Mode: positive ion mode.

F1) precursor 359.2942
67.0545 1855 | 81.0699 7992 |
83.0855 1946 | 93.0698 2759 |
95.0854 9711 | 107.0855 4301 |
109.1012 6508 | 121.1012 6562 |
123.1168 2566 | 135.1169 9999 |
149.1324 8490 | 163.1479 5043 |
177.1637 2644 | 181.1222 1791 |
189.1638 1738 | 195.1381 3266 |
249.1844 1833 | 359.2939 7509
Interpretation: Composition C24H39O2+; not identified further. Likely class: Steroids and steroid derivatives. RT = 5.4 min.
Peak formulas, by exact mass: 67.0545 C5H7+; 81.0699 C6H9+; 83.0855 C6H11+; 93.0698 C7H9+; 95.0854 C7H11+; 107.0855 C8H11+; 109.1012 C8H13+; 121.1012 C9H13+; 123.1168 C9H15+; 135.1169 C10H15+; 149.1324 C11H17+; 163.1479 C12H19+; 177.1637 C13H21+; 181.1222 C11H17O2+; 189.1638 C14H21+; 195.1381 C12H19O2+; 249.1844 C16H25O2+; 359.2939 C24H39O2+ (precursor)

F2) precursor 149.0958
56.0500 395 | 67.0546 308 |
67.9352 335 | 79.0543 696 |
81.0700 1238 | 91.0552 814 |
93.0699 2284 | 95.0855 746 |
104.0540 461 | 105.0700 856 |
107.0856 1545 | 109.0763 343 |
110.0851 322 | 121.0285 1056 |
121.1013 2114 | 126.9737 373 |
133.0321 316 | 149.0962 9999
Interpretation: Composition C10H13O+; not identified further. RT = 5.4 min.
Peak formulas, by exact mass: 67.0546 C5H7+; 79.0543 C6H7+; 81.0700 C6H9+; 91.0552 C7H7+; 93.0699 C7H9+; 95.0855 C7H11+; 105.0700 C8H9+; 107.0856 C8H11+; 121.1013 C9H13+; 149.0962 C10H13O+ (precursor)

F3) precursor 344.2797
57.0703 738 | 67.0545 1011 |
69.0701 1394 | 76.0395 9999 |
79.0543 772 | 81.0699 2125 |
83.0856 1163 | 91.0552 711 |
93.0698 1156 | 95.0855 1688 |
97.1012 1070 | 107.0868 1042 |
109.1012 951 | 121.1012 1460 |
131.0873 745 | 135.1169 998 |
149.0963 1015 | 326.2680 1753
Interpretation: Composition C19H38NO4+; not identified further. Likely class: Carboxylic acids and derivatives. RT = 5.4 min.
Peak formulas, by exact mass: 57.0703 C4H9+; 67.0545 C5H7+; 69.0701 C5H9+; 76.0395 C2H6NO2+; 79.0543 C6H7+; 81.0699 C6H9+; 83.0856 C6H11+; 91.0552 C7H7+; 93.0698 C7H9+; 95.0855 C7H11+; 97.1012 C7H13+; 107.0868 C8H11+; 109.1012 C8H13+; 121.1012 C9H13+; 135.1169 C10H15+; 149.0963 C10H13O+; 326.2680 C19H36NO3+

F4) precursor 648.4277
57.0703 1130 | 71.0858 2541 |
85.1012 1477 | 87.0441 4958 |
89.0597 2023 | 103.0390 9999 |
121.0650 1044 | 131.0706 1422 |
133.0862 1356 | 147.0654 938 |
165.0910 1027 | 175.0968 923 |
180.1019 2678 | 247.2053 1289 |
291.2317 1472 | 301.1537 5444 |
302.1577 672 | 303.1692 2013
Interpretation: Composition C33H62NO11+; not identified further. RT = 5.4 min.
Peak formulas, by exact mass: 57.0703 C4H9+; 71.0858 C5H11+; 85.1012 C6H13+; 87.0441 C4H7O2+; 89.0597 C4H9O2+; 103.0390 C4H7O3+; 121.0650 C8H9O+; 131.0706 C6H11O3+; 133.0862 C6H13O3+; 147.0654 C6H11O4+; 165.0910 C10H13O2+; 175.0968 C8H15O4+; 180.1019 C10H14NO2+; 247.2053 C17H27O+; 291.2317 C19H31O2+; 301.1537 C14H23NO6+•

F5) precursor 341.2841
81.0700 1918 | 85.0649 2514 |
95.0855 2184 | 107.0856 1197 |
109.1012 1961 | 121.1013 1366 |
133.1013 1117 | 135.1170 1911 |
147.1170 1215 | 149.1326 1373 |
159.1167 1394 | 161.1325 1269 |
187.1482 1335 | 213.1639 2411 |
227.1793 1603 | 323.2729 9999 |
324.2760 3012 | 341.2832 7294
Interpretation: Composition C24H37O+; not identified further. Likely class: Steroids and steroid derivatives. RT = 5.4 min.
Candidates, with the chance of each: CC(CCC=O)C1CCC2C3CCC4CC(O)CCC4(C)C3=CCC12C as [M+H-H2O]+ (0.04); CC(=O)CCCC1CCC2C3CC=C4CC(O)CCC4(C)C3CCC12C as [M+H-H2O]+ (0.03); Lithocholic acid, CC(CCC(=O)O)C1CCC2C3CCC4CC(O)CCC4(C)C3CCC12C as [M+H-2H2O]+ (0.03); other (0.90)
Peak formulas, by exact mass: 81.0700 C6H9+; 85.0649 C5H9O+; 95.0855 C7H11+; 107.0856 C8H11+; 109.1012 C8H13+; 121.1013 C9H13+; 133.1013 C10H13+; 135.1170 C10H15+; 147.1170 C11H15+; 149.1326 C11H17+; 159.1167 C12H15+; 161.1325 C12H17+; 187.1482 C14H19+; 213.1639 C16H21+; 227.1793 C17H23+; 323.2729 C24H35+; 341.2832 C24H37O+ (precursor)

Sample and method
Species: Mus musculus
Instrument: Q-Exactive
Study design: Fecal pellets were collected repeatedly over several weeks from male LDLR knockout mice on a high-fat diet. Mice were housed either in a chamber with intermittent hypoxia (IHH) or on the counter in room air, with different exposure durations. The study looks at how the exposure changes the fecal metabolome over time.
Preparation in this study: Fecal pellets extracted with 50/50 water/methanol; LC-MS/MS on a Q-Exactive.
Sample metadata: latitude and longitude as deposited: 32.84 N, 117.26 W; medium: high-fat diet; material: feces; dose: 8 weeks; extract: 50/50 water/methanol; setting: In chamber; cage: 1; genotype: LDLR knockout; treatment: intermittent hypoxia (IHH); time: collection 17
Dataset: Mouse Fecal Metabolites
Tags: Mouse, Fecal, Feces
Repository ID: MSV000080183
